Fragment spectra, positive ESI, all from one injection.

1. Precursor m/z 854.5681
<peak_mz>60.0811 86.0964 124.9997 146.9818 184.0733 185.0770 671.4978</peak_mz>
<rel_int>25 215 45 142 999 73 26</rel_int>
<annotation>"" "C5H12N+" "C2H6O4P+" "" "C5H15NO4P+" "" ""</annotation>
ID: [M+H]+ of PC 42:10, C50H80NO8P. Retention 334 s.

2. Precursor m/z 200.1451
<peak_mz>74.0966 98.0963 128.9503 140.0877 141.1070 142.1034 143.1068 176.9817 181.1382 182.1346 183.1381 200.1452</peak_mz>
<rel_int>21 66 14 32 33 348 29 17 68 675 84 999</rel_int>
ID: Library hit: Triisopropanolamine borate; C9H18BNO3; [M+H]+; CC1CN2CC(C)OB(O1)OC(C)C2. Retention 26 s.

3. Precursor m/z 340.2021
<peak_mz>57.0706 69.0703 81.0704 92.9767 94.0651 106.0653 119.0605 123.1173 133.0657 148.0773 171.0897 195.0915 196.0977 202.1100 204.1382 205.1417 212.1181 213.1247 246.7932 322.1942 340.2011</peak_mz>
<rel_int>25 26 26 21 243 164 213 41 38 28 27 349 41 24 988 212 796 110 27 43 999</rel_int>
<annotation>"" "" "" "" "C6H8N+" "C7H8N+" "C7H7N2+" "C9H15+" "" "" "" "C13H11N2+" "" "" "C13H18NO+" "" "C13H14N3+" "C13H15N3+•" "" "" "precursor"</annotation>
ID: Level 4: C20H25N3O2 | [M+H]+. Retention 198 s.

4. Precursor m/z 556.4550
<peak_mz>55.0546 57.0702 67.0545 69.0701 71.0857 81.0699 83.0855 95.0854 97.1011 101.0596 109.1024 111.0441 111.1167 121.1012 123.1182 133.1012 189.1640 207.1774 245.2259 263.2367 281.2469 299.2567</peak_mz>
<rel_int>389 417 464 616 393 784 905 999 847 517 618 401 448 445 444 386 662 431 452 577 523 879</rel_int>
<annotation>"C4H7+" "C4H9+" "C5H7+" "C5H9+" "C5H11+" "C6H9+" "C6H11+" "C7H11+" "C7H13+" "C5H9O2+" "" "C6H7O2+" "C8H15+" "C9H13+" "" "C10H13+" "C14H21+" "" "C18H29+" "C18H31O+" "C18H33O2+" "C18H35O3+"</annotation>
ID: Ion formula C32H62NO6+; adduct and structure open. Likely class: Fatty Acyls. Retention 340 s.

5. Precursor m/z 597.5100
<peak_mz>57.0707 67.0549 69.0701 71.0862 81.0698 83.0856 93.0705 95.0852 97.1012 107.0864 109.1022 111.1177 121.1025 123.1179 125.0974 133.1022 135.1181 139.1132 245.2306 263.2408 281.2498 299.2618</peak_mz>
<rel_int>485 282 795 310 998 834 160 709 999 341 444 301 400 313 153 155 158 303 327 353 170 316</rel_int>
<annotation>"C4H9+" "C5H7+" "C5H9+" "C5H11+" "C6H9+" "C6H11+" "C7H9+" "C7H11+" "C7H13+" "C8H11+" "" "C8H15+" "" "" "" "" "" "" "" "" "" ""</annotation>
ID: Ion formula C36H69O6+; adduct and structure open. Likely class: Fatty Acyls. Retention 357 s.

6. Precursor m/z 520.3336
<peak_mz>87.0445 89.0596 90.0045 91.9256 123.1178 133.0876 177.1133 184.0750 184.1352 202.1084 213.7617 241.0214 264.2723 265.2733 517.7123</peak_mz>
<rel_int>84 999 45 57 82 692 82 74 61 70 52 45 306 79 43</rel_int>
<annotation>"C4H7O2+" "C4H9O2+" "" "" "" "" "" "C12H10NO+" "" "C9H16NO4+" "" "" "" "" ""</annotation>
ID: Ion formula C22H50NO12+; adduct and structure open. Likely class: Organooxygen compounds. Retention 140 s.

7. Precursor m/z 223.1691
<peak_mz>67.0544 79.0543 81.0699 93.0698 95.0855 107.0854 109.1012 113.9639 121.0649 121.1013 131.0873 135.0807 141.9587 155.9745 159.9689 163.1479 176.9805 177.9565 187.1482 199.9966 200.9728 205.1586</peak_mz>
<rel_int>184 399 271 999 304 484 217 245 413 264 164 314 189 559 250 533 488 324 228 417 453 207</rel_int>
<annotation>"C5H7+" "C6H7+" "C6H9+" "C7H9+" "C7H11+" "C8H11+" "C8H13+" "" "C8H9O+" "C9H13+" "" "C9H11O+ (loss of C5H12O)" "" "" "" "C12H19+ (loss of C2H4O2)" "" "" "C14H19+ (loss of 2 H2O)" "" "" "C14H21O+ (loss of H2O)"</annotation>
ID: Ion formula C14H23O2+; adduct and structure open. Retention 203 s.

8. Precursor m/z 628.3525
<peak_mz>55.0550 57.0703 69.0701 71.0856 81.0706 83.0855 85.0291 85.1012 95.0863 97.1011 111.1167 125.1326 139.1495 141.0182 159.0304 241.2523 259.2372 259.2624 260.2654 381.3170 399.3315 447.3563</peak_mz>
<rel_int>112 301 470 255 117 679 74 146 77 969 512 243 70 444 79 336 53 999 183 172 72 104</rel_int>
<annotation>"C4H7+" "C4H9+" "C5H9+" "C5H11+" "C6H9+" "C6H11+" "C4H5O2+" "C6H13+" "C7H11+" "C7H13+" "C8H15+" "C9H17+" "" "C6H5O4+" "" "C16H33O+" "" "C16H35O2+" "" "C27H41O+" "" ""</annotation>
ID: Ion C28H54NO14+, likely [M+NH4]+ of C28H50O14; structure open. Likely class: Fatty Acyls. Retention 240 s.

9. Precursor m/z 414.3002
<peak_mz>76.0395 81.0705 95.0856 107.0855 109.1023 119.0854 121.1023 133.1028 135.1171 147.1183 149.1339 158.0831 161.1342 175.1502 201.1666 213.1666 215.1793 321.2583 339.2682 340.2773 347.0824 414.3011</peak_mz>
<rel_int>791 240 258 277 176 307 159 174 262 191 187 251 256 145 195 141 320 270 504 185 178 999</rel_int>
<annotation>"C2H6NO2+" "C6H9+" "C7H11+" "C8H11+" "" "C9H11+" "" "" "C10H15+" "" "" "" "" "" "" "" "C16H23+" "C24H33+ (loss of C2H7NO3)" "C24H35O+ (loss of C2H5NO2)" "" "" "precursor"</annotation>
ID: C26H43NO5, seen as [M+H-2H2O]+. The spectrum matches Glycoursodeoxycholic acid, CC(CCC(=O)NCC(=O)O)C1CCC2C3C(O)CC4CC(O)CCC4(C)C3CCC12C (MSI level 2). The spectrum does not separate it from glycodeoxycholic acid (CC(CCC(=O)NCC(=O)O)C1CCC2C3CCC4CC(O)CCC4(C)C3CC(O)C12C). (Lipids and lipid-like molecules > Steroids and steroid derivatives). Retention 267 s.

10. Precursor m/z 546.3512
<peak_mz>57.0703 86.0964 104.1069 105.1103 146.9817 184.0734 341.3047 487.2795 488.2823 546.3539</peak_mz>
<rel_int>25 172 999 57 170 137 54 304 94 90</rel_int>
<annotation>"" "C5H12N+" "C5H14NO+" "" "C2H5NaO4P+" "" "C21H41O3+" "C23H45NaO7P+ (loss of C3H9N)" "" "precursor"</annotation>
ID: Ion formula C26H54NNaO7P+; adduct and structure open. Likely class: Glycerophospholipids. Retention 324 s.

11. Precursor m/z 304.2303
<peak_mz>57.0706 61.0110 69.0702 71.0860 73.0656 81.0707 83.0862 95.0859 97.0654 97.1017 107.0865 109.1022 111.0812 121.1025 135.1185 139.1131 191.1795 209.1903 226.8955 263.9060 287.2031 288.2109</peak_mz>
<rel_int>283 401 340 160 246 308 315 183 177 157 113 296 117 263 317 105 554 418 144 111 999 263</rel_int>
<annotation>"C4H9+" "C2H5S+" "C5H9+" "C5H11+" "C4H9O+" "C6H9+" "C6H11+" "C7H11+" "C6H9O+" "C7H13+" "C8H11+" "" "C7H11O+" "" "" "" "C14H23+" "C14H25O+ (loss of C2H9NOS)" "" "" "C16H31O2S+ (loss of NH3)" ""</annotation>
ID: Ion formula C16H34NO2S+; adduct and structure open. Retention 270 s.

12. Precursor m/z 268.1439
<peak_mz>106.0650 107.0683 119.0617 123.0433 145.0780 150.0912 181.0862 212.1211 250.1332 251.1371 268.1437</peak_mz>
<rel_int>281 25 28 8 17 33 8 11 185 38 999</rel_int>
<annotation>"C7H8N+" "" "" "" "" "C9H12NO+" "" "" "C16H16N3+ (loss of H2O)" "" "precursor"</annotation>
ID: Ion C16H18N3O+, likely [M+H]+ of C16H17N3O; structure open. Likely class: Benzimidazoles. Retention 118 s.

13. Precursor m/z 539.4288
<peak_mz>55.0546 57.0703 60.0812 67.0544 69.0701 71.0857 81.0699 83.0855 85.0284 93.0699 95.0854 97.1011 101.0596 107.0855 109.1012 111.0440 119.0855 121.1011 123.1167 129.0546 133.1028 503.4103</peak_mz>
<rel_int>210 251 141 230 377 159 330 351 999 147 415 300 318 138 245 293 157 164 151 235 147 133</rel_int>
<annotation>"C4H7+" "C4H9+" "" "C5H7+" "C5H9+" "C5H11+" "C6H9+" "C6H11+" "C4H5O2+" "C7H9+" "C7H11+" "C7H13+" "C5H9O2+" "C8H11+" "C8H13+" "C6H7O2+" "C9H11+" "C9H13+" "C9H15+" "C6H9O3+" "" "C32H55O4+ (loss of 2 H2O)"</annotation>
ID: Best ion formula, uncertain: C32H59O6+. This ion alone may not settle the call. Retention 340 s.

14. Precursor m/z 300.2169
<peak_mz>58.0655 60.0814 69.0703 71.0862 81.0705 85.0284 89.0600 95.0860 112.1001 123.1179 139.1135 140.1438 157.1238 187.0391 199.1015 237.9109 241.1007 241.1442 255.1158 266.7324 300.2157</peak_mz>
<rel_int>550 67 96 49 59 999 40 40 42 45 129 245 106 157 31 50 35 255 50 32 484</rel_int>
<annotation>"C3H8N+" "C3H10N+" "C5H9+" "C5H11+" "C6H9+" "C4H5O2+" "" "C7H11+" "" "" "" "C9H18N+" "" "" "" "" "" "C13H21O4+ (loss of C3H9N)" "" "" "precursor"</annotation>
ID: Lipid: CAR 9:1 (C16H29NO4, [M+H]+). Retention 190 s.

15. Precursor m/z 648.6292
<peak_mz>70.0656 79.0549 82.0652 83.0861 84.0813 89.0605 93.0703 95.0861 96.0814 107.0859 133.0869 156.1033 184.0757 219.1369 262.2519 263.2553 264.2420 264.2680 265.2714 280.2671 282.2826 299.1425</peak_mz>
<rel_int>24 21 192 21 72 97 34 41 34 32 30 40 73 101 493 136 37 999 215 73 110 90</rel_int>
<annotation>"" "" "C5H8N+" "" "C5H10N+" "" "" "C7H11+" "" "" "" "" "" "C14H19O2+" "C18H32N+" "" "" "C18H34N+" "" "" "" ""</annotation>
ID: Ion C42H82NO3+, likely [M+H]+ of C42H81NO3; structure open. Likely class: Sphingolipids. Retention 243 s.

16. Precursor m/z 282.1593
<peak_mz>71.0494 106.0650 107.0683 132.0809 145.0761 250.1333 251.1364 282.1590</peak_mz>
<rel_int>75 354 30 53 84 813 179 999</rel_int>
<annotation>"C4H7O+" "C7H8N+" "" "C9H10N+" "C9H9N2+" "C16H16N3+ (loss of CH4O)" "" "precursor"</annotation>
ID: Ion formula C17H20N3O+; adduct and structure open. Retention 147 s.

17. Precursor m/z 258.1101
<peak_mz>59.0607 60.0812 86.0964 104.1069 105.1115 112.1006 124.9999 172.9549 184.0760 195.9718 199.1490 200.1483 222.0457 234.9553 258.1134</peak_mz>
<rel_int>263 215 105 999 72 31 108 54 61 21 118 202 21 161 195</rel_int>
<annotation>"" "C3H10N+" "C5H12N+" "C5H14NO+" "" "" "C2H6O4P+" "" "" "" "" "" "" "" ""</annotation>
ID: Ion formula C8H21NO6P+; adduct and structure open. Likely class: Glycerophospholipids. Retention 31 s.

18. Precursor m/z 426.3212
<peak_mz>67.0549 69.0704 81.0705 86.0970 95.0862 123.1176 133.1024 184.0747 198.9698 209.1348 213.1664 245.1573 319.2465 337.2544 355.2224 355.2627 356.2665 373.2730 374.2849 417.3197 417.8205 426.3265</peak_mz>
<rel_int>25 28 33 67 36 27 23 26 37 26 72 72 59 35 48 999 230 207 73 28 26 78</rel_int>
<annotation>"" "" "" "" "" "" "" "" "" "" "" "" "C17H35O5+" "" "" "C24H35O2+ (loss of H9NO3)" "" "C24H37O3+ (loss of 2 H2O + NH3)" "" "" "" ""</annotation>
ID: Ion formula C24H44NO5+; adduct and structure open. Likely class: Steroids and steroid derivatives. Retention 259 s.

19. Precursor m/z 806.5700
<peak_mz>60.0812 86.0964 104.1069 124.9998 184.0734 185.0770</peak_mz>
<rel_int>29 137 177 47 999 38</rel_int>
<annotation>"" "C5H12N+" "C5H14NO+" "C2H6O4P+" "C5H15NO4P+" ""</annotation>
ID: Fragments are those of a phosphatidylcholine. Mass fits PC 38:6, C46H80NO8P, as [M+H]+. Retention 302 s.

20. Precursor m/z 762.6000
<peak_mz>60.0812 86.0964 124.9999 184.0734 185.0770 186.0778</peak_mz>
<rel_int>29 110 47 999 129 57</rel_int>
<annotation>"" "C5H12N+" "C2H6O4P+" "C5H15NO4P+" "" ""</annotation>
ID: phosphatidylcholine; PC 34:0; C42H84NO8P; [M+H]+. Retention 316 s.

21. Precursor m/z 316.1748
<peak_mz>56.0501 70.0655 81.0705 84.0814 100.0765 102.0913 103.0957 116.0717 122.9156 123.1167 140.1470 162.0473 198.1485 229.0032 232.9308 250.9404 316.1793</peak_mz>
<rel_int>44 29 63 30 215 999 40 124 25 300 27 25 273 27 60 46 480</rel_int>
<annotation>"C3H6N+" "" "C6H9+" "" "C5H10NO+" "C5H12NO+" "" "" "" "C9H15+" "" "" "C11H20NO2+" "" "" "" ""</annotation>
ID: Ion C15H26NO6+, likely [M+H]+ of C15H25NO6; structure open. Retention 104 s.
Candidates for C15H25NO6 [M+H]+, with the chance of each: CC1(C)CC(OC(=O)CCC(=O)O)CC(C)(C)N1CC(=O)O (in silico) 0.17; C=CC(=O)OCCOC(=O)OC1CC(C)(C)N(O)C(C)(C)C1 0.05; not listed 0.78

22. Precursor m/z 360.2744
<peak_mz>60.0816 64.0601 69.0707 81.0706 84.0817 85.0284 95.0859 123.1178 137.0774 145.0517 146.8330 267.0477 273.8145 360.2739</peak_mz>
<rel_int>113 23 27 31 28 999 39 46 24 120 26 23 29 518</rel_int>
<annotation>"C3H10N+" "" "" "" "" "C4H5O2+" "" "C9H15+" "" "" "" "" "" "precursor"</annotation>
ID: Fragments are those of a acylcarnitine. Mass fits CAR 12:0;O, C19H37NO5, as [M+H]+. Retention 230 s.

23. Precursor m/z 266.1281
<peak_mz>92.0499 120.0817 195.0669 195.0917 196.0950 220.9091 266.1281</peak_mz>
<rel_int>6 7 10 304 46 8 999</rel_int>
<annotation>"" "" "" "C13H11N2+ (loss of C3H5NO)" "" "" "precursor"</annotation>
ID: Ion C16H16N3O+, likely [M+H]+ of C16H15N3O; structure open. Retention 111 s.

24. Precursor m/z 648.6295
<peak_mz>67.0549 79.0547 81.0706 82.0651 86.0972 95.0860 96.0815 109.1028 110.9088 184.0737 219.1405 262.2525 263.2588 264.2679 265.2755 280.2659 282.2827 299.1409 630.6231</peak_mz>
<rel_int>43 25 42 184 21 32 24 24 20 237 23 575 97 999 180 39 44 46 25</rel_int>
<annotation>"C5H7+" "" "C6H9+" "C5H8N+" "" "" "" "" "" "" "" "C18H32N+" "" "C18H34N+" "" "" "" "" ""</annotation>
ID: Ion C42H82NO3+, likely [M+H]+ of C42H81NO3; structure open. Likely class: Sphingolipids. Retention 281 s.

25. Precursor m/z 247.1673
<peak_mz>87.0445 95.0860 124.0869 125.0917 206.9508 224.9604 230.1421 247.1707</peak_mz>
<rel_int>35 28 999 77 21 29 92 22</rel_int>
<annotation>"" "" "C6H10N3+" "" "" "" "" ""</annotation>
ID: Ion formula C12H19N6+; adduct and structure open. Retention 280 s.

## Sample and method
Species: Homo sapiens
Mass spectrometer: Q Exactive
Study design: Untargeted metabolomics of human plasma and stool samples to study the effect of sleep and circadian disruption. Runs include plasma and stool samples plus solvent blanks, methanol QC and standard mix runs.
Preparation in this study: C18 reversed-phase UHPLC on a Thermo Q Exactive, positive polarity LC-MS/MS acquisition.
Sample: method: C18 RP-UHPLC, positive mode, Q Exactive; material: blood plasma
Study: ONR HumanStudy
